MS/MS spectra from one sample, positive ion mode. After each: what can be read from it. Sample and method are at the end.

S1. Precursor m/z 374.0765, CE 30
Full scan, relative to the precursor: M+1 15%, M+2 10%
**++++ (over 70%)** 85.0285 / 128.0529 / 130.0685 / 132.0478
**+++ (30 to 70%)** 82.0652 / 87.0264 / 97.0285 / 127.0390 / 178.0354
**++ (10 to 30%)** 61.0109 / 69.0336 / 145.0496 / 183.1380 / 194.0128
Fragment formulas: 132.0478 C5H10NOS+, 130.0685 C6H12NS+, 128.0529 C6H10NS+, 87.0264 C4H7S+, 85.0285 C4H5O2+, 82.0652 C5H8N+. Ion C12H24NO6S3+, likely [M+H]+ of C12H23NO6S3; structure open. Retention 5.7 min.
Ranked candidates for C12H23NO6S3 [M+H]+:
  CSCCCCC(=NSO)SC1OC(CO)C(O)C(O)C1O (in silico), p=0.11
  none of these, p=0.89

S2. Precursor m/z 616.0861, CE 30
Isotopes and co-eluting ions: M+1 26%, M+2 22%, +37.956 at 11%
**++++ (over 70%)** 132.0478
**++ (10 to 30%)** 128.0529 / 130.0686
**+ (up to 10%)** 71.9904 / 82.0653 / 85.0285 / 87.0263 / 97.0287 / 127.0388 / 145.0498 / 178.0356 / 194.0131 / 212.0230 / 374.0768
Not annotated. Retention 5.7 min.

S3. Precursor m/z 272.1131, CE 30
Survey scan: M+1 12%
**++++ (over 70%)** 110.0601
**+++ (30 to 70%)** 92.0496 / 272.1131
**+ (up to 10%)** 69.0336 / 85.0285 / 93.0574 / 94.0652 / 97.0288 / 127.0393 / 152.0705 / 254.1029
Ion C12H18NO6+, likely [M+H]+ of C12H17NO6; structure open. Retention 5.7 min.

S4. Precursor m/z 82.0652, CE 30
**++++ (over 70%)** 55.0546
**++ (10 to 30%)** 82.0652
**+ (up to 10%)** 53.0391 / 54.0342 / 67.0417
Peaks explained: 55.0546 C4H7+, 54.0342 C3H4N+, 53.0391 C4H5+. Ion formula C5H8N+; adduct and structure open. Retention 5.7 min.

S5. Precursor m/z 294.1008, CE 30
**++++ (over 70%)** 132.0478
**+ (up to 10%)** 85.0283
Ion C11H20NO6S+, likely [M+H]+ of C11H19NO6S; structure open. Retention 5.8 min.
Ranked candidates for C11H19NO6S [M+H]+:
  3-butenyldesulfoglucosinolate, C=CCCC(=NO)SC1OC(CO)C(O)C(O)C1O, p=0.46
  none of these, p=0.54

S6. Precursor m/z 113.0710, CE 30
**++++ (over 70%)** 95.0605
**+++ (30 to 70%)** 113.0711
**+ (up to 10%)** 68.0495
Fragment formulas: 95.0605 C5H7N2+, 68.0495 C4H6N+. Ion C5H9N2O+, likely [M+H]+ of C5H8N2O; structure open. Class: Azoles. Retention 5.8 min.
Ranked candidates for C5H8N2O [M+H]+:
  OCCc1c[nH]cn1, p=0.25
  none of these, p=0.75

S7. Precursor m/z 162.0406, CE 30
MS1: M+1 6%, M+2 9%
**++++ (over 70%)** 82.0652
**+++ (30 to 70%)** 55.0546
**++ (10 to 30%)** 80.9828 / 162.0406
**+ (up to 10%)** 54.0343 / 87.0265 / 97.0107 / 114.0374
Ion formula C6H12NS2+; adduct and structure open. Retention 5.8 min.

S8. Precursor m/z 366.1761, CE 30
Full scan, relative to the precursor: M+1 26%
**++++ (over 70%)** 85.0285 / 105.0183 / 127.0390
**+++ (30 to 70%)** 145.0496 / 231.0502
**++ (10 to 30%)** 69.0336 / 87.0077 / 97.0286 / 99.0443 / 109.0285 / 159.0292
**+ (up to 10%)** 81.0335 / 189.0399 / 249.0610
Ion C15H28NO9+, likely [M+NH4]+ of C15H24O9; structure open. Retention 5.8 min.
Ranked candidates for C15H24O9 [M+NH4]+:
  CCC=CCCOC1OC(COC(=O)CC(=O)O)C(O)C(O)C1O, p=0.43
  none of these, p=0.57

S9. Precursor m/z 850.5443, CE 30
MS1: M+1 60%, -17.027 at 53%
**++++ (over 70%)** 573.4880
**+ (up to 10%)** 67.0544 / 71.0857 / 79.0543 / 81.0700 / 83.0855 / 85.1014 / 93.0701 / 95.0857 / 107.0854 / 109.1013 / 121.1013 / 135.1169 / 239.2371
Fragments: 573.4880 C37H65O4+, 121.1013 C9H13+, 109.1013 C8H13+, 95.0857 C7H11+, 93.0701 C7H9+, 81.0700 C6H9+. [M+NH4]+ of PI 34:3, C43H77O13P (rule-based lipid annotation). Retention 5.8 min.

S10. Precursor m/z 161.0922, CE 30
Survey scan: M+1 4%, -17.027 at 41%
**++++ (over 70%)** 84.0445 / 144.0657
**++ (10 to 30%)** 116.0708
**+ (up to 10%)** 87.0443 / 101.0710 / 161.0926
Ion formula C6H13N2O3+; adduct and structure open. Class: Carboxylic acids and derivatives. Retention 5.8 min.

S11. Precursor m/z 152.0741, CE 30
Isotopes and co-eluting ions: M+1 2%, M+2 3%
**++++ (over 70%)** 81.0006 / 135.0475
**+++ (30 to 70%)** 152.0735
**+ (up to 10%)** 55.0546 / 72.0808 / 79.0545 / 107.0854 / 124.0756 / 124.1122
Ion formula C5H14NO2S+; adduct and structure open. Class: Sulfonyls. Retention 5.8 min.

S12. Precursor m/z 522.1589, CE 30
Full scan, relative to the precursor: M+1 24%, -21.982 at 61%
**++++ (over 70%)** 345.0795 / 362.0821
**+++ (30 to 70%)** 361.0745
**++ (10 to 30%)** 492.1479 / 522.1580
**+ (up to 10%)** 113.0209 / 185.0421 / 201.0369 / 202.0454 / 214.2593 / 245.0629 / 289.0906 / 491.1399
Fragments: 361.0745 C12H18NaO11+, 345.0795 C12H18NaO10+. Ion C22H29NNaO12+, likely [M+Na]+ of C22H29NO12; structure open. Retention 5.8 min.
Ranked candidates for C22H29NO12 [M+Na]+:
  COn1cc(CC2(O)C(=O)OC(C(CO)OC3OC(CO)C(O)C(O)C3O)C2O)c2ccccc21, p=0.44
  COn1cc(CC2(O)C(=O)OC(C(O)COC3OC(CO)C(O)C(O)C3O)C2O)c2ccccc21 (in silico), p=0.04
  none of these, p=0.52

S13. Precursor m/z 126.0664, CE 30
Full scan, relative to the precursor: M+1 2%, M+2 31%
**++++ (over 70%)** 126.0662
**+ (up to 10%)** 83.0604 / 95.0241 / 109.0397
Fragments: 109.0397 C5H5N2O+, 95.0241 C4H3N2O+, 83.0604 C4H7N2+. Ion C5H8N3O+, likely [M+H]+ of C5H7N3O; structure open. Class: Diazines. Retention 5.9 min.
Ranked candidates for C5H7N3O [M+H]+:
  3-Methylcytosine, Cn1c(N)ccnc1=O, p=0.30
  2-methoxypyrimidin-4-amine, COc1nccc(N)n1, p=0.04
  none of these, p=0.66

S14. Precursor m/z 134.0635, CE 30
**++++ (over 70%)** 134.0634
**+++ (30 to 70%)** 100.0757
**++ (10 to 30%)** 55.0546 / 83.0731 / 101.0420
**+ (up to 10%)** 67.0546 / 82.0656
Ion formula C5H12NOS+; adduct and structure open. Retention 5.9 min.

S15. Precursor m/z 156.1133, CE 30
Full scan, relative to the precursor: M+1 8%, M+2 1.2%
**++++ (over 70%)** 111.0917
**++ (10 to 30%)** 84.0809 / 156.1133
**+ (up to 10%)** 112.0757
Ion C7H14N3O+, likely [M+H]+ of C7H13N3O; structure open. Retention 5.9 min.

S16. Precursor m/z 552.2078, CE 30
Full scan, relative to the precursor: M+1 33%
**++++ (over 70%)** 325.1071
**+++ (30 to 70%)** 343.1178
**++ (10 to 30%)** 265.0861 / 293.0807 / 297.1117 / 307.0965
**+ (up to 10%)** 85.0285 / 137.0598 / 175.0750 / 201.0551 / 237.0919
Ion C26H34NO12+, likely [M+NH4]+ of C26H30O12; structure open. Retention 5.9 min.
Ranked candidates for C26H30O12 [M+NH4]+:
  COc1cc(C2Oc3c(OC)cc(C=CC(=O)OC4OC(CO)C(O)C(O)C4O)cc3C2CO)ccc1O (in silico), p=0.06
  Aegineoside, COc1cc(C2Oc3c(OC)cc(C=CC(=O)O)cc3C2CO)ccc1OC1OC(CO)C(O)C(O)C1O, p=0.04
  none of these, p=0.90

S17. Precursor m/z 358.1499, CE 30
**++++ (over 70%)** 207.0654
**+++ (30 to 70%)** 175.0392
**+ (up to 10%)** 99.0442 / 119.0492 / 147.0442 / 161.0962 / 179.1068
Ion C16H24NO8+, likely [M+NH4]+ of C16H20O8; structure open. Class: Cinnamic acids and derivatives. Retention 5.9 min.

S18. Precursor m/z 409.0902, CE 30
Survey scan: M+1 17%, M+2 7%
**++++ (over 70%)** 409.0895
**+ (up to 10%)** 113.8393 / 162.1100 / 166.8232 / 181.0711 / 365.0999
Ion C17H22KO9+, likely [M+K]+ of C17H22O9; structure open. Class: Organooxygen compounds. This ion alone may not settle the call. Retention 5.9 min.

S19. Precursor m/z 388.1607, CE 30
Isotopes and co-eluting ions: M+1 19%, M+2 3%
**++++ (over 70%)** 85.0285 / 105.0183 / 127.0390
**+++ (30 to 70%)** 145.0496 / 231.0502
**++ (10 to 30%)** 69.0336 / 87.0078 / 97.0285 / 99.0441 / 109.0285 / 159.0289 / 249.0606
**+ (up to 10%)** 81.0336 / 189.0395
Ion C17H26NO9+, likely [M+NH4]+ of C17H22O9; structure open. Class: Organooxygen compounds. Retention 6.0 min.
Ranked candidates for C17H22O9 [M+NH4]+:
  O=C(O)CC(=O)OCC1OC(OCCc2ccccc2)C(O)C(O)C1O (in silico), p=0.15
  none of these, p=0.85

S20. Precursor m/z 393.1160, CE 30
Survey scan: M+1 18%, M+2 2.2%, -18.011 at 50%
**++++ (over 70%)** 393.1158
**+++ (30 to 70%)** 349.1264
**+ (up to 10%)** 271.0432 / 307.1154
Peaks explained: 349.1264 C16H22NaO7+, 307.1154 C14H20NaO6+. Ion C17H22NaO9+, likely [M+Na]+ of C17H22O9; structure open. Class: Organooxygen compounds. Retention 6.0 min.

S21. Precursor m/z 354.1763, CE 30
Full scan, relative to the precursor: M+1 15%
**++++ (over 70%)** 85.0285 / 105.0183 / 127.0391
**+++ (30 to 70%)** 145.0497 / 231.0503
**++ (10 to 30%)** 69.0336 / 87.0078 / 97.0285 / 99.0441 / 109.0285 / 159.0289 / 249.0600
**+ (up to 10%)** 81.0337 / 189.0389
Assigned ions: 145.0497 C6H9O4+, 127.0391 C6H7O3+, 109.0285 C6H5O2+, 105.0183 C3H5O4+, 97.0285 C5H5O2+, 85.0285 C4H5O2+. Ion C14H28NO9+, likely [M+NH4]+ of C14H24O9; structure open. Retention 6.0 min.
Ranked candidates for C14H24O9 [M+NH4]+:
  CC(C)CCOC1OC(COC(=O)CC(=O)O)C(O)C(O)C1O (in silico), p=0.07
  CCCCCOC1OC(COC(=O)CC(=O)O)C(O)C(O)C1O (in silico), p=0.05
  none of these, p=0.88

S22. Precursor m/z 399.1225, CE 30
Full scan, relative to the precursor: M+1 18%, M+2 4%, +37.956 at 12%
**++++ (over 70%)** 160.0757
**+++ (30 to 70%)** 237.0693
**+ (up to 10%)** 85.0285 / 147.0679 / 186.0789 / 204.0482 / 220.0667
Fragment formulas: 237.0693 C11H13N2O2S+, 204.0482 C11H10NOS+, 160.0757 C10H10NO+, 85.0285 C4H5O2+. Ion C17H23N2O7S+, likely [M+H]+ of C17H22N2O7S; structure open. Retention 6.0 min.
Ranked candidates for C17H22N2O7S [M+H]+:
  COc1cccc2[nH]cc(CC(=NO)SC3OC(CO)C(O)C(O)C3O)c12, p=0.49
  none of these, p=0.51

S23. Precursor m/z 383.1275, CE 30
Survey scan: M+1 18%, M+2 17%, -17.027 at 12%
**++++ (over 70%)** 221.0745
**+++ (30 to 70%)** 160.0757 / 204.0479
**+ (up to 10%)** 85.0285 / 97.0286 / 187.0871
Fragments: 221.0745 C11H13N2OS+, 204.0479 C11H10NOS+. Ion C17H23N2O6S+, likely [M+H]+ of C17H22N2O6S; structure open. Retention 6.0 min.

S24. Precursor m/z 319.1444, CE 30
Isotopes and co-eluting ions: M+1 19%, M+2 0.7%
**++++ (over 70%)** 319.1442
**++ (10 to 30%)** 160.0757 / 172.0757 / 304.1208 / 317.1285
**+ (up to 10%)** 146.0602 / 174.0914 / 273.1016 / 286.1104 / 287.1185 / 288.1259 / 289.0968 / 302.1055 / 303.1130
Peaks explained: 172.0757 C11H10NO+, 160.0757 C10H10NO+. Ion formula C20H19N2O2+; adduct and structure open. Retention 6.0 min.

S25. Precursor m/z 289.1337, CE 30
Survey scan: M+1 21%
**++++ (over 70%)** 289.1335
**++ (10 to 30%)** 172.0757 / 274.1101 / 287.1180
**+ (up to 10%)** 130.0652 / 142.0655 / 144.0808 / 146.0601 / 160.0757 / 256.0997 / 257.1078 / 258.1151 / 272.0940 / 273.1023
Ion C19H17N2O+, likely [M+H]+ of C19H16N2O; structure open. Retention 6.0 min.

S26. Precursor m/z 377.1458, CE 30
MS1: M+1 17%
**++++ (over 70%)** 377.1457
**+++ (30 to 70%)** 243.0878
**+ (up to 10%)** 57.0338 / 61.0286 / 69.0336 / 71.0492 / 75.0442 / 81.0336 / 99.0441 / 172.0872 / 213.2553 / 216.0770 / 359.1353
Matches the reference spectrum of Riboflavin. Formula C17H20N4O6, ion [M+H]+, structure c1(=O)[nH]c(=O)nc2n(CC(O)C(O)C(O)CO)c3cc(C)c(C)cc3nc1-2. Retention 6.0 min.

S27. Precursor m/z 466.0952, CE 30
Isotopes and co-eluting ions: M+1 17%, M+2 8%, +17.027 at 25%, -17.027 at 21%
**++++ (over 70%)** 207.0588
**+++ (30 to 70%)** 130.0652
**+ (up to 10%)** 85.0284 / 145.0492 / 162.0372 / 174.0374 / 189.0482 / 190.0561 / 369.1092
Ion C16H24N3O9S2+, likely [M+NH4]+ of C16H20N2O9S2; structure open. Class: Organooxygen compounds. Retention 6.0 min.
Ranked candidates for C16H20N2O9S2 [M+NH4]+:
  Indolylmethyl glucosinolate, O=S(=O)(O)ON=C(Cc1c[nH]c2ccccc12)SC1OC(CO)C(O)C(O)C1O, p=0.30
  O=S(=O)(O)ON=C(Cc1cc2ccccc2[nH]1)SC1OC(CO)C(O)C(O)C1O, p=0.05
  none of these, p=0.65

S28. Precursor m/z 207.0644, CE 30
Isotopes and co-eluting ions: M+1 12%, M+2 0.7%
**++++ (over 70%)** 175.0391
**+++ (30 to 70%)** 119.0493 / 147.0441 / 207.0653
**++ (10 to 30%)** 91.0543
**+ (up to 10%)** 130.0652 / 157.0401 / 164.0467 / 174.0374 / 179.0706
[M+H-H2O]+ of C11H12O5: Sinapic acid, COc1cc(C=CC(=O)O)cc(OC)c1O, or an isomer much like it. Class: Cinnamic acids and derivatives. Retention 6.1 min.
Ranked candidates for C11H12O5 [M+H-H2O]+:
  Sinapic acid, COc1cc(C=CC(=O)O)cc(OC)c1O, p=0.44
  none of these, p=0.56

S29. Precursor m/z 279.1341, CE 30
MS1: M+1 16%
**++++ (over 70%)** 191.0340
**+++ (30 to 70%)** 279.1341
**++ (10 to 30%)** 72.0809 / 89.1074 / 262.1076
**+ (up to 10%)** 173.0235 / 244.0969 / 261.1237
Ion C14H19N2O4+, likely [M+H]+ of C14H18N2O4; structure open. Class: Cinnamic acids and derivatives. Retention 6.1 min.
Ranked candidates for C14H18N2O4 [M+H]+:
  NCCCCNC(=O)C=Cc1ccc(O)c(C(=O)O)c1 (in silico), p=0.12
  none of these, p=0.88

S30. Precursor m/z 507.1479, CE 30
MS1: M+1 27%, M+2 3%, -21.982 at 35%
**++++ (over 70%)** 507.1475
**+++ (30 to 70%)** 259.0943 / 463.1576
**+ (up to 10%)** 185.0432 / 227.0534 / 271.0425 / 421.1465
Ion C22H28NaO12+, likely [M+Na]+ of C22H28O12; structure open. Retention 6.1 min.

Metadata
Source: Arabidopsis thaliana
Instrument: Thermo Q Exactive HF hybrid Orbitrap
Sample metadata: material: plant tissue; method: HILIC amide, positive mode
Dataset: Arabidopsis Nit1 knockout metabolomics
